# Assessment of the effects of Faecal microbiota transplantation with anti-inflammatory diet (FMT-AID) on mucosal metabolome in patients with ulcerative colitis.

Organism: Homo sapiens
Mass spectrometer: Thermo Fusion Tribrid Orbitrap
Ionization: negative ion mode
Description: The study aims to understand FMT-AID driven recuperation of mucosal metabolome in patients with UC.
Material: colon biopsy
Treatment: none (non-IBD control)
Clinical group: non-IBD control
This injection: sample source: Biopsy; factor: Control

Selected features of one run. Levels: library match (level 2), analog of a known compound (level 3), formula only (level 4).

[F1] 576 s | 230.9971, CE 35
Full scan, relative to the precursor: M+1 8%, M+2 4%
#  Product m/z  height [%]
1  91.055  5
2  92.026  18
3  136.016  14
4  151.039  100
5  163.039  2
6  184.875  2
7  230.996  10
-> Likely formula C8H8O6S ([M-H]-, ion C8H7O6S-). (p = 0.99).
Possible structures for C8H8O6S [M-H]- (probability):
  methyl-4-hydroxybenzoate O-sulfate, COC(=O)c1ccc(OS(=O)(=O)O)cc1 49%
  Vanillin-4-sulfate, COc1cc(C=O)ccc1OS(=O)(=O)O 4%
  COC(=O)c1cccc(OS(=O)(=O)O)c1 (in silico) 3%
  not listed 44%
Peak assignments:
  91.055 C7H7-
  92.026 C6H4O-•
  136.016 C7H4O3-•
  151.039 C8H7O3-
  230.996 C8H7O6S- precursor

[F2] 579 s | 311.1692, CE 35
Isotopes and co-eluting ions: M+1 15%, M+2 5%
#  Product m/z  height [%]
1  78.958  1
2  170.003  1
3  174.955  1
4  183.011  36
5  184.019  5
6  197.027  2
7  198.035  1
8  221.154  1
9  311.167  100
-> The ion is C17H27O3S-. Class: Benzene and substituted derivatives. (p = 1.00).
Peak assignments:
  183.011 C8H7O3S-
  184.019 C8H8O3S-•
  197.027 C9H9O3S-
  311.167 C17H27O3S- precursor

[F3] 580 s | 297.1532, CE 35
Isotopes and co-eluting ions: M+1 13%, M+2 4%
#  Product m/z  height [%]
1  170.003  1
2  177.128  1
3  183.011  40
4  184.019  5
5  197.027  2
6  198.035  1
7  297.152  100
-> The ion is C16H25O3S-. Class: Benzene and substituted derivatives. (p = 1.00).
Peak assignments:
  183.011 C8H7O3S-
  184.019 C8H8O3S-•
  197.027 C9H9O3S-
  297.152 C16H25O3S- precursor

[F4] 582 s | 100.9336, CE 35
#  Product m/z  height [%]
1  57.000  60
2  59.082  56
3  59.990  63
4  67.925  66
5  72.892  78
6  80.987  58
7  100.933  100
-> Not annotated.

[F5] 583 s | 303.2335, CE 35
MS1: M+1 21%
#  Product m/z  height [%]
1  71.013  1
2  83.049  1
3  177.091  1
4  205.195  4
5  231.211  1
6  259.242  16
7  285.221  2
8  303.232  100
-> Tentative: FA 20:4 (C20H32O2, [M-H]-). Compound class: fatty acid.
Peak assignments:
  71.013 C3H3O2-
  83.049 C5H7O-
  177.091 C11H13O2-
  205.195 C15H25-
  231.211 C17H27-
  259.242 C19H31-
  285.221 C20H29O-
  303.232 C20H31O2- precursor

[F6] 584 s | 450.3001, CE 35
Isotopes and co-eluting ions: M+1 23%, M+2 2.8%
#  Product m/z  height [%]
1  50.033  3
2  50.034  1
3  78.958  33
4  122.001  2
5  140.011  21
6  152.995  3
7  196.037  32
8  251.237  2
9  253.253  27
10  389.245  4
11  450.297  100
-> The ion is C22H45NO6P-. Class: Glycerophospholipids. (p = 1.00).
Peak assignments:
  78.958 O3P-
  122.001 C2H5NO3P-
  140.011 C2H7NO4P-
  152.995 C3H6O5P-
  196.037 C5H11NO5P-
  251.237 C17H31O-
  253.253 C17H33O-
  389.245 C20H38O5P-
  450.297 C22H45NO6P- precursor

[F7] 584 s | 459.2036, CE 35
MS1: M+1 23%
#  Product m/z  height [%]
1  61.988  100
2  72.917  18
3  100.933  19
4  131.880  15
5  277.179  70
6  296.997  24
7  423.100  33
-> Unknown.

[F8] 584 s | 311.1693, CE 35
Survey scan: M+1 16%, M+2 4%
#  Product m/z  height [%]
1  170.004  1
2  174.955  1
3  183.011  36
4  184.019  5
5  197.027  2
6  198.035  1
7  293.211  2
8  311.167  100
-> The ion is C17H27O3S-. Class: Benzene and substituted derivatives. (p = 1.00).
Peak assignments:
  183.011 C8H7O3S-
  184.019 C8H8O3S-•
  197.027 C9H9O3S-
  311.167 C17H27O3S- precursor

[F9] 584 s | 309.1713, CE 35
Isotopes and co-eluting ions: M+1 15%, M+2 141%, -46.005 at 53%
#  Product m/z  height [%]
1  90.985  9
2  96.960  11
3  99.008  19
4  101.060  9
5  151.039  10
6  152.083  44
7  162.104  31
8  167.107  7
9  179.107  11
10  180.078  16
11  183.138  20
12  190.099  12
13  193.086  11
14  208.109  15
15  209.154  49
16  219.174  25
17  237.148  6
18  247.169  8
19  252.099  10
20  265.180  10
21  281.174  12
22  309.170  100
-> Best ion formula, uncertain: C17H25O5-. (p = 0.74).
Peak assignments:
  99.008 C4H3O3-
  101.060 C5H9O2-
  151.039 C8H7O3-
  152.083 C9H12O2-•
  162.104 C11H14O-•
  167.107 C10H15O2-
  179.107 C11H15O2-
  180.078 C10H12O3-•
  183.138 C11H19O2-
  190.099 C12H14O2-•
  193.086 C11H13O3-
  208.109 C12H16O3-•
  209.154 C13H21O2-
  219.174 C15H23O-
  237.148 C14H21O3-
  247.169 C16H23O2-
  252.099 C13H16O5-•
  265.180 C16H25O3-
  281.174 C16H25O4-
  309.170 C17H25O5- precursor

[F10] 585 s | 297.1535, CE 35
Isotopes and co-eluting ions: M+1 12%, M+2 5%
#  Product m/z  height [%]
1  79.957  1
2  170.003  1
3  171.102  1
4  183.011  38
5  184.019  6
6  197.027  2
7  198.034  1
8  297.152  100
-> Likely formula C16H26O3S ([M-H]-, ion C16H25O3S-). Class: Benzene and substituted derivatives. (p = 1.00).
Possible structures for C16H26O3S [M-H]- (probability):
  4-decan-3-ylbenzenesulfonic acid, CCCCCCCC(CC)c1ccc(S(=O)(=O)O)cc1 19%
  4-decan-2-ylbenzenesulfonic acid, CCCCCCCCC(C)c1ccc(S(=O)(=O)O)cc1 7%
  4-decylbenzenesulfonic acid, CCCCCCCCCCc1ccc(S(=O)(=O)O)cc1 5%
  4-decan-5-ylbenzenesulfonic acid, CCCCCC(CCCC)c1ccc(S(=O)(=O)O)cc1 4%
  C10-LAS, CCCCCCC(CCC)c1ccc(S(=O)(=O)O)cc1 4%
  not listed 61%
Peak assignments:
  183.011 C8H7O3S-
  184.019 C8H8O3S-•
  197.027 C9H9O3S-
  297.152 C16H25O3S- precursor

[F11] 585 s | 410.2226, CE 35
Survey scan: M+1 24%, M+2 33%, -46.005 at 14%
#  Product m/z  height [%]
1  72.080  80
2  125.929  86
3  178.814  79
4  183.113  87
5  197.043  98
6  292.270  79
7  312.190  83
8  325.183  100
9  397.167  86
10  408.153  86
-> Not annotated.

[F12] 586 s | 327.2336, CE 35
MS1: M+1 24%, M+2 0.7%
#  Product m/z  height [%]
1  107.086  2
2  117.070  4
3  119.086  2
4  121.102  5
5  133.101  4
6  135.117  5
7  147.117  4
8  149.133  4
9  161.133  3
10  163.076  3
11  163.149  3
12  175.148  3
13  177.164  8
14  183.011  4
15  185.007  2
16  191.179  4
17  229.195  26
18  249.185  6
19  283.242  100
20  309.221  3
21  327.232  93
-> Tentative: FA 22:6 (C22H32O2, [M-H]-). Class: fatty acid.
Peak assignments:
  107.086 C8H11-
  117.070 C9H9-
  119.086 C9H11-
  121.102 C9H13-
  133.101 C10H13-
  135.117 C10H15-
  147.117 C11H15-
  149.133 C11H17-
  161.133 C12H17-
  163.076 C10H11O2-
  163.149 C12H19-
  175.148 C13H19-
  177.164 C13H21-
  191.179 C14H23-
  229.195 C17H25-
  249.185 C16H25O2-
  283.242 C21H31-
  309.221 C22H29O-
  327.232 C22H31O2- precursor

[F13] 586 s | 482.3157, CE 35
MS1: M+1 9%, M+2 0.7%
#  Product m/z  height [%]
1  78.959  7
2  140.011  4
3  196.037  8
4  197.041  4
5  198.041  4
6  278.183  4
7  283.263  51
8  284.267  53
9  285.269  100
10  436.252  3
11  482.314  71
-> Unknown.

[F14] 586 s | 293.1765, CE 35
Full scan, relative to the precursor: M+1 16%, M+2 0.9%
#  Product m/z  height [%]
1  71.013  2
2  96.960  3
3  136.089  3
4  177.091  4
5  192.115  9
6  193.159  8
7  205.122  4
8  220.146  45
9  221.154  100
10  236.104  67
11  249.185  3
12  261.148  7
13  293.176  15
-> Unknown.

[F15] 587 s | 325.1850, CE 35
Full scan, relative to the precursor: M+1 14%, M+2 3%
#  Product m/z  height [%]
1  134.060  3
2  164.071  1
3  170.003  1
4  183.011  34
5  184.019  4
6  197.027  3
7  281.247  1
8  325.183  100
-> The ion is C18H29O3S-. Class: Benzene and substituted derivatives. (p = 1.00).
Peak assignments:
  183.011 C8H7O3S-
  184.019 C8H8O3S-•
  197.027 C9H9O3S-
  325.183 C18H29O3S- precursor

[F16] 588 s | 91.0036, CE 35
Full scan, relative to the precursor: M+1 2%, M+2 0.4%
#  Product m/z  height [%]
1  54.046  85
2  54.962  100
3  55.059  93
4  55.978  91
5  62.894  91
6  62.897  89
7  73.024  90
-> Unassigned.

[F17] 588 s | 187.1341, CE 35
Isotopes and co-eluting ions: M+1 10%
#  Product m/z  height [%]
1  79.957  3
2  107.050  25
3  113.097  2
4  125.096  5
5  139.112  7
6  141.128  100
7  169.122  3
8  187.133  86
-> The ion is C10H19O3-. Class: Fatty Acyls. (p = 1.00).
Peak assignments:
  107.050 C7H7O-
  125.096 C8H13O-
  139.112 C9H15O-
  141.128 C9H17O-
  187.133 C10H19O3- precursor

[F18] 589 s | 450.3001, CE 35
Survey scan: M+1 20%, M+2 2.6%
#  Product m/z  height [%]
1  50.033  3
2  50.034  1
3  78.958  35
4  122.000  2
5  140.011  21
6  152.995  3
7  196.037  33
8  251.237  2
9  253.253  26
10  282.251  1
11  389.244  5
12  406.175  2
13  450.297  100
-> The ion is C22H45NO6P-. Class: Glycerophospholipids. (p = 1.00).
Peak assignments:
  78.958 O3P-
  122.000 C2H5NO3P-
  140.011 C2H7NO4P-
  152.995 C3H6O5P-
  196.037 C5H11NO5P-
  251.237 C17H31O-
  253.253 C17H33O-
  389.244 C20H38O5P-
  450.297 C22H45NO6P- precursor

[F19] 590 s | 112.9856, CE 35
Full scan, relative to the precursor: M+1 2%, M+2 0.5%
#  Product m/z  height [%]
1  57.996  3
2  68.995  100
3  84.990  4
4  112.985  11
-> Likely formula C2HF3O2 ([M-H]-, ion C2F3O2-). Class: Carboxylic acids and derivatives. (p = 0.98).
Possible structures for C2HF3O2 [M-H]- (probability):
  Trifluoroacetic acid, O=C(O)C(F)(F)F 49%
  2,2-difluoro-2-hydroxyacetyl fluoride, O=C(F)C(O)(F)F 17%
  difluoromethyl carbonofluoridate, O=C(F)OC(F)F 3%
  not listed 31%
Peak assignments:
  68.995 CF3-
  84.990 CF3O-
  112.985 C2F3O2- precursor

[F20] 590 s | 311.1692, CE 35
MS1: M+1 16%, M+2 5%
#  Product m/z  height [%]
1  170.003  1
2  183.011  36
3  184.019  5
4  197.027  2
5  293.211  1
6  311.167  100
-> The ion is C17H27O3S-. Class: Benzene and substituted derivatives. (p = 1.00).
Peak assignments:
  183.011 C8H7O3S-
  184.019 C8H8O3S-•
  197.027 C9H9O3S-
  311.167 C17H27O3S- precursor

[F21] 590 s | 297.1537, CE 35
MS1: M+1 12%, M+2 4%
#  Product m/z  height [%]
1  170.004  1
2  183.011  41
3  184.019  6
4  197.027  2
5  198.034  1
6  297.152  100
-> Likely formula C16H26O3S ([M-H]-, ion C16H25O3S-). Class: Benzene and substituted derivatives. (p = 1.00).
Possible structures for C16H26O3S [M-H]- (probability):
  4-decan-3-ylbenzenesulfonic acid, CCCCCCCC(CC)c1ccc(S(=O)(=O)O)cc1 19%
  4-decan-2-ylbenzenesulfonic acid, CCCCCCCCC(C)c1ccc(S(=O)(=O)O)cc1 7%
  4-decylbenzenesulfonic acid, CCCCCCCCCCc1ccc(S(=O)(=O)O)cc1 5%
  4-decan-5-ylbenzenesulfonic acid, CCCCCC(CCCC)c1ccc(S(=O)(=O)O)cc1 4%
  C10-LAS, CCCCCCC(CCC)c1ccc(S(=O)(=O)O)cc1 4%
  not listed 61%
Peak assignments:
  183.011 C8H7O3S-
  184.019 C8H8O3S-•
  197.027 C9H9O3S-
  297.152 C16H25O3S- precursor

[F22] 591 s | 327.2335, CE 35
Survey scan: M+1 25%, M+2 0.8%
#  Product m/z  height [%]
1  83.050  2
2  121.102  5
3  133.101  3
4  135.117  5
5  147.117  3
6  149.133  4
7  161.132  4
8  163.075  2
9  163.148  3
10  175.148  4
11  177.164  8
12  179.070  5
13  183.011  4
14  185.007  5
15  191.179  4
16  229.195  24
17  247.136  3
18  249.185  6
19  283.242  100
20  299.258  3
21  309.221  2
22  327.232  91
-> [M-H]- of C22H32O2. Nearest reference: FA 22:6; the fit is partial. (fatty acid).
Peak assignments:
  83.050 C5H7O-
  121.102 C9H13-
  133.101 C10H13-
  135.117 C10H15-
  147.117 C11H15-
  149.133 C11H17-
  161.132 C12H17-
  163.075 C10H11O2-
  163.148 C12H19-
  175.148 C13H19-
  177.164 C13H21-
  191.179 C14H23-
  229.195 C17H25-
  249.185 C16H25O2-
  283.242 C21H31-
  309.221 C22H29O-
  327.232 C22H31O2- precursor

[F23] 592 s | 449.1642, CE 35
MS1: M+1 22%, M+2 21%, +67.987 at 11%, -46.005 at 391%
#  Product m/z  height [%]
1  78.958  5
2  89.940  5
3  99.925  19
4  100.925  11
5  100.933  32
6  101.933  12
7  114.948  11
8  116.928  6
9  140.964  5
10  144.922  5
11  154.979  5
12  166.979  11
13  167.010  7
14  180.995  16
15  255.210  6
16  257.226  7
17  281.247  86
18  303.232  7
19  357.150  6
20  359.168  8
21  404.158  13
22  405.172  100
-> No annotation.

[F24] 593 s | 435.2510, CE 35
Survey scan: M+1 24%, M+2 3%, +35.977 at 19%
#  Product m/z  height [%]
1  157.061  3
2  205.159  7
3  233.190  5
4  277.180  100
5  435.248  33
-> Likely formula C23H36N2O6 ([M-H]-, ion C23H35N2O6-). Class: Carboxylic acids and derivatives. (p = 0.97).
Possible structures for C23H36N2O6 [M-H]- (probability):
  CC(C)(C)c1cc(CCC(=O)OCCNC(=O)C(=O)NCCO)cc(C(C)(C)C)c1O (in silico) 21%
  not listed 79%
Peak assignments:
  205.159 C14H21O-
  233.190 C16H25O-
  277.180 C17H25O3-
  435.248 C23H35N2O6- precursor

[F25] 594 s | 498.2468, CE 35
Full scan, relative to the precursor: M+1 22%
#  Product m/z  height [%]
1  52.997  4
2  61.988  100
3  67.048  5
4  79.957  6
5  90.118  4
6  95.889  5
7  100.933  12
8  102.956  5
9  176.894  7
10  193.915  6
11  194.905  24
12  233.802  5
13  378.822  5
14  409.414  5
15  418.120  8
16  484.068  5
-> Unknown.
